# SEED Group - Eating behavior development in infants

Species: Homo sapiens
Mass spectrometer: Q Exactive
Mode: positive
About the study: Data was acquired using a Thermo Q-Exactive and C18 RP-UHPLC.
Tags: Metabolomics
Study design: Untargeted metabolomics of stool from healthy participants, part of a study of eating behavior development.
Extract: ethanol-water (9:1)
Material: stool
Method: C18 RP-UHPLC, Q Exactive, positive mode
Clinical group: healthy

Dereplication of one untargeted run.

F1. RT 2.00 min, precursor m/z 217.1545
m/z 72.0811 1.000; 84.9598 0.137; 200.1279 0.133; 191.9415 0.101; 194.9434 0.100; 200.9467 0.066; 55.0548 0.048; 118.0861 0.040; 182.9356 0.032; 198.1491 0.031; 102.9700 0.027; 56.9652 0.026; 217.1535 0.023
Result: Likely formula C10H20N2O3 ([M+H]+, ion C10H21N2O3+). Class: Carboxylic acids and derivatives. Confidence 0.97.

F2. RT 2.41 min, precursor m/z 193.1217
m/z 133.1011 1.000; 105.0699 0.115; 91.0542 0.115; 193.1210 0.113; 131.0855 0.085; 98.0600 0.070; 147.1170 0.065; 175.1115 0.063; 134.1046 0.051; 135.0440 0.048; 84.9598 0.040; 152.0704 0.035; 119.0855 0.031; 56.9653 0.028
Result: Ion formula C12H17O2+; adduct and structure open. Confidence 1.00.
Chance of each structure for C12H16O2 [M+H]+: 0.21 CC(=O)OC1CC2CC1C1CC=CC21; 0.06 C=C(C)C1C=CC2(C)OC(=O)CC2C1; 0.73 none of these

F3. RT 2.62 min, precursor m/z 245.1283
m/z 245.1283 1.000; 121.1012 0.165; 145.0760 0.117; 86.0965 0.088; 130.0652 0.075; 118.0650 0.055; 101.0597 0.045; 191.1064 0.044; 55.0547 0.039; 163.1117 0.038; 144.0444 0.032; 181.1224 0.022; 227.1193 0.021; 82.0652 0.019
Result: Peaks explained: 145.0760 C9H9N2+, 121.1012 C9H13+, 86.0965 C5H12N+. Ion formula C14H17N2O2+; adduct and structure open. Confidence 1.00.

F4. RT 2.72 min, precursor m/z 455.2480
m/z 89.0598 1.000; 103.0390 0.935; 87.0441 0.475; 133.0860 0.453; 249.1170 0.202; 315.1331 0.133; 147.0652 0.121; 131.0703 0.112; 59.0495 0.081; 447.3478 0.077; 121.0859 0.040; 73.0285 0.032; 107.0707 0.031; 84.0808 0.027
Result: Ion formula C20H39O11+; adduct and structure open. Confidence 0.99.
Chance of each structure for C20H38O11 [M+H]+: 0.13 O=C1COCCOCCOCCOCCOCCOCCOCCOCCOCCO1 (in silico); 0.09 COC(=O)CCOCCOCCOCCOCCOCCOCCOCCC(=O)OC; 0.78 none of these

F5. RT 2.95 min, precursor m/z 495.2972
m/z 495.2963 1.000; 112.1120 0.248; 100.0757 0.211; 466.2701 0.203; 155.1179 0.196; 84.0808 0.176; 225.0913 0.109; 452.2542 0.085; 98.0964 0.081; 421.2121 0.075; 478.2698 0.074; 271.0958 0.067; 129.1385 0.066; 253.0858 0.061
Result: Likely formula C28H38N4O4 ([M+H]+, ion C28H39N4O4+). Class: Macrolactams. Confidence 0.99.
Chance of each structure for C28H38N4O4 [M+H]+: 0.18 O=C1CC2NCCCNCCCCN(CCCN1)C(=O)CCc1ccc(O)c(c1)Oc1ccc2cc1 (in silico); 0.82 none of these

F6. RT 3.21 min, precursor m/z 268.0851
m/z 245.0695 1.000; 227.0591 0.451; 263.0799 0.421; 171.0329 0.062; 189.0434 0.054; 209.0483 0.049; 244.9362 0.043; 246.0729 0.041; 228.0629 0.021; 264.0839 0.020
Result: No confident match or formula.

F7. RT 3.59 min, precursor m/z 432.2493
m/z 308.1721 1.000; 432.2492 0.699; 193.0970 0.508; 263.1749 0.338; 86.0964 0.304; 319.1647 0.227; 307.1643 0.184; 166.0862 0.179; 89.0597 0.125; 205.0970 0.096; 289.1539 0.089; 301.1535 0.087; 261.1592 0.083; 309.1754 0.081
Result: Assigned ions: 263.1749 C15H23N2O2+, 193.0970 C10H13N2O2+, 86.0964 C5H12N+. Ion C23H34N3O5+; neutral C23H33N3O5, RDBE 9; structure open.

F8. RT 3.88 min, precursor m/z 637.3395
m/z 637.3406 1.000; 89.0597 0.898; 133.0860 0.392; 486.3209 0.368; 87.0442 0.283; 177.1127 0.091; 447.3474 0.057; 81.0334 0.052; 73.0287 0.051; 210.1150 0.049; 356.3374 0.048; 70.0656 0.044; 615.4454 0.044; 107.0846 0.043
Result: Likely formula C28H54O14 ([M+Na]+, ion C28H54NaO14+). This ion alone may not settle the call. Confidence 0.92.

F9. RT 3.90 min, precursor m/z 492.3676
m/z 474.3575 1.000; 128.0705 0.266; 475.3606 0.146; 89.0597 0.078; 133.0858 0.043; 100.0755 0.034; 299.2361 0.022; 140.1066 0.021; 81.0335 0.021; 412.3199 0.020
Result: Peaks explained: 474.3575 C29H48NO4+, 128.0705 C6H10NO2+. Likely formula C29H49NO5 ([M+H]+, ion C29H50NO5+). Class: Steroids and steroid derivatives. Confidence 0.90.

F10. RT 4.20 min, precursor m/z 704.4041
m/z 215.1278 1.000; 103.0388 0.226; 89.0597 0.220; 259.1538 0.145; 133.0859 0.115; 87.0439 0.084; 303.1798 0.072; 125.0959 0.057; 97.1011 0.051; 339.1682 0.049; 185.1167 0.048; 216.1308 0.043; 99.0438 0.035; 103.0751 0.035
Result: Likely formula C31H58O16 ([M+NH4]+, ion C31H62NO16+). Class: Carboxylic acids and derivatives. Confidence 0.95.
Chance of each structure for C31H58O16 [M+NH4]+: 0.22 O=C(O)CCCCCCCC(=O)OCCOCCOCCOCCOCCOCCOCCOCCOCCOCCOCC(=O)O (in silico); 0.78 none of these

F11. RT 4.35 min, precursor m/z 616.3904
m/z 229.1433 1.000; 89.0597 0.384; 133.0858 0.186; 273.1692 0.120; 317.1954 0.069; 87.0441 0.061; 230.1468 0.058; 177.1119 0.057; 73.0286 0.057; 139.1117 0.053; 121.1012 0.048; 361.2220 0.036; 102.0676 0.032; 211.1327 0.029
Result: Likely formula C28H54O13 ([M+NH4]+, ion C28H58NO13+). Confidence 0.95.
Chance of each structure for C28H54O13 [M+NH4]+: 0.09 O=C(CCCCCCCCC(=O)OCCOCCOCCOCCOCCO)OCCOCCOCCOCCO (in silico); 0.07 O=C(O)CCCCCCCCC(=O)OCCOCCOCCOCCOCCOCCOCCOCCOCCO (in silico); 0.84 none of these

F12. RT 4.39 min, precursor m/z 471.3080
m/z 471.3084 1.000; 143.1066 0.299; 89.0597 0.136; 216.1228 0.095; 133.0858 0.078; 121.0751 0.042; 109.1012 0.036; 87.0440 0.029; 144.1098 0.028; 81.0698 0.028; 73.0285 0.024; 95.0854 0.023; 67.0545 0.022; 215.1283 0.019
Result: Ion formula C27H44NaO5+; adduct and structure open. This ion alone may not settle the call. Confidence 0.91.

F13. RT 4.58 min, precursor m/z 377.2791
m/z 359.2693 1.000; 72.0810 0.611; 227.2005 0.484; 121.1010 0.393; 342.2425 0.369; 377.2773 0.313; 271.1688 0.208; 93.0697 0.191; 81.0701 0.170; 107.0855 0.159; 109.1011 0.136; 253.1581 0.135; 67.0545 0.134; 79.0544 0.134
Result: Peaks explained: 359.2693 C22H35N2O2+, 72.0810 C4H10N+. Likely formula C22H36N2O3 ([M+H]+, ion C22H37N2O3+). Confidence 0.91.

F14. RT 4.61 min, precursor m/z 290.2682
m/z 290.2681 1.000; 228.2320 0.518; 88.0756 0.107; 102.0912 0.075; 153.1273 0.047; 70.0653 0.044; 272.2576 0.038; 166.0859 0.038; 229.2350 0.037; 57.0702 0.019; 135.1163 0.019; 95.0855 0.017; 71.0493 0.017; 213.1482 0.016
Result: Peaks explained: 272.2576 C16H34NO2+, 228.2320 C14H30NO+, 153.1273 C10H17O+, 102.0912 C5H12NO+, 88.0756 C4H10NO+, 70.0653 C4H8N+. Ion formula C16H36NO3+; adduct and structure open. Class: Organonitrogen compounds. Confidence 0.99.

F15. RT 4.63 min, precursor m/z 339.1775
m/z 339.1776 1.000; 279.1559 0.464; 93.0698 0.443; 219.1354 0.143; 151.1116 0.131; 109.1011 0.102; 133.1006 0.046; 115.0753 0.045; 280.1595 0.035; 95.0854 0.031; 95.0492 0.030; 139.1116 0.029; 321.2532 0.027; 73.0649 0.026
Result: Likely formula C16H28O6 ([M+Na]+, ion C16H28NaO6+). Confidence 0.93.

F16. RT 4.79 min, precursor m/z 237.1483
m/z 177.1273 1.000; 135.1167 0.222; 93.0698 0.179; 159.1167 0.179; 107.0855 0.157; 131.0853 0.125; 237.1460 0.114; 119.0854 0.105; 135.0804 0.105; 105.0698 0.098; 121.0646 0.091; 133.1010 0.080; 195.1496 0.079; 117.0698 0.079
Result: Main product ions: 177.1273 C12H17O+, 159.1167 C12H15+, 135.1167 C10H15+, 131.0853 C10H11+, 107.0855 C8H11+, 93.0698 C7H9+. Ion formula C14H21O3+; adduct and structure open. Confidence 1.00.

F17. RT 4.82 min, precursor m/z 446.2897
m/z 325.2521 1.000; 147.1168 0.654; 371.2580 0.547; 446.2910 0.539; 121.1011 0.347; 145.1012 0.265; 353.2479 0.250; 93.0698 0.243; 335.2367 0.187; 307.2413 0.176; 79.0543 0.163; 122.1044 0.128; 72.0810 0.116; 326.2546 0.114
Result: Likely formula C26H39NO5 ([M+H]+, ion C26H40NO5+). Confidence 0.75.

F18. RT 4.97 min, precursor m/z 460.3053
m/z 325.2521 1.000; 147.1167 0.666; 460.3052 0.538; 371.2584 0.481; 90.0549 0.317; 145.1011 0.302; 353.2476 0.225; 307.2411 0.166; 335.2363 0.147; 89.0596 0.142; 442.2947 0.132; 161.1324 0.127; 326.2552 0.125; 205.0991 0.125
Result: Ion formula C27H42NO5+; adduct and structure open. Class: Steroids and steroid derivatives. Confidence 0.99.

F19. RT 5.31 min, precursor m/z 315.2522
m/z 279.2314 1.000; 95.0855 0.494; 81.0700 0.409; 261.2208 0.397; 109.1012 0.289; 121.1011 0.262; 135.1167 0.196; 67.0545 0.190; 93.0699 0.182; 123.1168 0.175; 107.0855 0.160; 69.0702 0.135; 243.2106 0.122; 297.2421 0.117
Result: Likely formula C18H34O4 ([M+H]+, ion C18H35O4+). Confidence 0.80.
Chance of each structure for C18H34O4 [M+H]+: 0.10 18-hydroxy-(9,10)-epoxy-octadecanoate, O=C(O)CCCCCCCC1OC1CCCCCCCCO; 0.90 none of these

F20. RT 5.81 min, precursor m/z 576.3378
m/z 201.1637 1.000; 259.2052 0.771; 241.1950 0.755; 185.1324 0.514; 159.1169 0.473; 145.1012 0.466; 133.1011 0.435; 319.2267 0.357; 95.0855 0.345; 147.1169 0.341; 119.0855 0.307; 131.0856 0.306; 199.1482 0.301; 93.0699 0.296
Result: Fragment formulas: 259.2052 C18H27O+, 241.1950 C18H25+, 201.1637 C15H21+, 185.1324 C14H17+. Likely formula C28H46O11 ([M+NH4]+, ion C28H50NO11+). Confidence 0.81.

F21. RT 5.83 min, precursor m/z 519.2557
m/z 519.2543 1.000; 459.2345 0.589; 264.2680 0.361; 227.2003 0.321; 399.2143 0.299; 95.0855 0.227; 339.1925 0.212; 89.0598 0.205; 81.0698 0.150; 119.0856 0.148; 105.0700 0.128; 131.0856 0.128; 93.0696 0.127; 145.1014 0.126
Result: Likely formula C26H40O9 ([M+Na]+, ion C26H40NaO9+). Confidence 0.96.

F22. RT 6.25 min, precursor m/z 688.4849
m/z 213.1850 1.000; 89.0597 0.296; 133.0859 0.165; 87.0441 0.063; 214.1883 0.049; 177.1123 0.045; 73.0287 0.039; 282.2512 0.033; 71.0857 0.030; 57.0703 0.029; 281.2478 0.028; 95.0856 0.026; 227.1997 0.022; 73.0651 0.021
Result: Main product ions: 213.1850 C13H25O2+, 89.0597 C4H9O2+, 87.0441 C4H7O2+. Likely formula C33H66O13 ([M+NH4]+, ion C33H70NO13+). Confidence 0.90.
Chance of each structure for C33H66O13 [M+NH4]+: 0.19 CCCCCCCCCCC(=O)OCCOCCOCCOCCOCCOCCOCCOCCOCCOCCOCCO (in silico); 0.81 none of these

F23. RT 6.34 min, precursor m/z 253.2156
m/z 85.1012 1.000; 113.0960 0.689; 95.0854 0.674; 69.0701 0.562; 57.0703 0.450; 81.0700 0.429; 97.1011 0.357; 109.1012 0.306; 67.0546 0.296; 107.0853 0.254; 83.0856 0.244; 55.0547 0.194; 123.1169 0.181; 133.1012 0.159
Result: Ion formula C16H29O2+; adduct and structure open. Class: Fatty Acyls. Confidence 1.00.

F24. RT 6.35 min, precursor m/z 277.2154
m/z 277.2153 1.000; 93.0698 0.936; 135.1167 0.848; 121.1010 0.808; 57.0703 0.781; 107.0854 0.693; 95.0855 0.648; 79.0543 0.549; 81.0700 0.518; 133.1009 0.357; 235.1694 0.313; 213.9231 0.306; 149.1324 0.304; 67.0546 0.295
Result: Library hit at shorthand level: FA 18:3;O | C18H30O3 | [M+H-H2O]+. Compound class: fatty acid.

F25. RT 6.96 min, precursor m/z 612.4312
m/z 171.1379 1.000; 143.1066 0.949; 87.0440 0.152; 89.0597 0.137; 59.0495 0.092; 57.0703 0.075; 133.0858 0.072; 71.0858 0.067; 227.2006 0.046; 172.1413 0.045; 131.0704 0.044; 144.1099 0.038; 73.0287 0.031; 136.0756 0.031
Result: Main product ions: 171.1379 C10H19O2+, 143.1066 C8H15O2+. Likely formula C30H58O11 ([M+NH4]+, ion C30H62NO11+). Class: Fatty Acyls. Confidence 0.99.
Chance of each structure for C30H58O11 [M+NH4]+: 0.23 CCCCCC(=O)OCCOCCOCCOCCOCCOCCOCCOCCOC(=O)C(CC)CCCC; 0.20 CCCCCCCC(=O)OCCOCCOCCOCCOCCOCCOCCOCCOC(=O)CCCCC; 0.57 none of these

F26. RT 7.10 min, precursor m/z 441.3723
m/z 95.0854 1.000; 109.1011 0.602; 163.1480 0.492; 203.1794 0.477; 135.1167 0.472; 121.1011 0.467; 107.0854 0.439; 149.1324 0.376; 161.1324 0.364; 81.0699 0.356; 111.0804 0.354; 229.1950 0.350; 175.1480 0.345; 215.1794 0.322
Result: Ion formula C30H49O2+; adduct and structure open. Class: Prenol lipids. Confidence 1.00.

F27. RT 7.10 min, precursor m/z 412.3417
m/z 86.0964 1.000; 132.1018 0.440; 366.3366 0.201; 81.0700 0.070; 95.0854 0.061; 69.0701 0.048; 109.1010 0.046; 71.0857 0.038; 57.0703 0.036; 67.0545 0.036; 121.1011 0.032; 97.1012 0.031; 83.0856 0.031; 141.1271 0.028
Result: Level 3: related to the [M+H]+ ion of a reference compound, CCCCCCCCCCCCCCC(=O)NC(CC(C)C)C(=O)O, with +C3H4O (+56.0262 Da). That gives C24H45NO4 ([M+H]+).

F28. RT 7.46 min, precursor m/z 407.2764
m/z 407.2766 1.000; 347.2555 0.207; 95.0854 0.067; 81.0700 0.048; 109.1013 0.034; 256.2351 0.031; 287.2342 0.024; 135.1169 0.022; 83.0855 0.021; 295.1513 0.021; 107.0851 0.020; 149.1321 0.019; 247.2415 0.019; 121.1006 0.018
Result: Likely formula C22H40O5 ([M+Na]+, ion C22H40NaO5+). Confidence 0.93.

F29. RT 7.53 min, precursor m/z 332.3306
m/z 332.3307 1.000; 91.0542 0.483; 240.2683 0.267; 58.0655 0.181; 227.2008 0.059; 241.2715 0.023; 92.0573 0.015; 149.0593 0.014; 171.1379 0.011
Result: Fragment formulas: 240.2683 C16H34N+, 91.0542 C7H7+, 58.0655 C3H8N+. Ion formula C23H42N+; adduct and structure open. Class: Benzene and substituted derivatives. Confidence 1.00.

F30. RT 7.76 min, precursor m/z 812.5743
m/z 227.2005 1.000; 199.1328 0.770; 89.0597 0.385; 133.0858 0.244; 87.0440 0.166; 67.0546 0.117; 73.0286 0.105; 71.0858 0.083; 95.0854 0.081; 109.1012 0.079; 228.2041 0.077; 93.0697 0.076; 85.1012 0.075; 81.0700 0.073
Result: Likely formula C41H78O14 ([M+NH4]+, ion C41H82NO14+). Confidence 0.92.

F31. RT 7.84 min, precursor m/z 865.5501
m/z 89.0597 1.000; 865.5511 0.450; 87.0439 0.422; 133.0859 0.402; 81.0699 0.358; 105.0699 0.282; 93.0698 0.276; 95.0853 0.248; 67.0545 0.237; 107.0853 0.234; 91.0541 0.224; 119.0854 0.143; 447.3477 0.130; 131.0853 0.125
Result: Likely formula C42H82O16 ([M+Na]+, ion C42H82NaO16+). This ion alone may not settle the call. Confidence 0.90.

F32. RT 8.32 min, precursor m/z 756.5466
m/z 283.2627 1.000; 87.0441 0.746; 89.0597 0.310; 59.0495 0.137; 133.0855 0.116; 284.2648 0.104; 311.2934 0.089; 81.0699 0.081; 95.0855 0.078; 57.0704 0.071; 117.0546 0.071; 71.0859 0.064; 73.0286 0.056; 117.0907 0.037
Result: Likely formula C38H74O13 ([M+NH4]+, ion C38H78NO13+). Confidence 0.96.
Chance of each structure for C38H74O13 [M+NH4]+: 0.43 CCCCCCCCCCCCCCCC(=O)OCCOCCOCCOCCOCCOCCOCCOCCOCCOCCC(=O)OC; 0.12 CCCCCCCCCCCCCCCC(=O)OCCOCCOCCOCCOCCOCCOCCOCCOCCOCCOC(C)=O; 0.45 none of these

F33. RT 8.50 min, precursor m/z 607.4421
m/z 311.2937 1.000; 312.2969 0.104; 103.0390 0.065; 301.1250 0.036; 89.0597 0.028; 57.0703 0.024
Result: Ion formula C32H63O10+; adduct and structure open. Confidence 0.95.
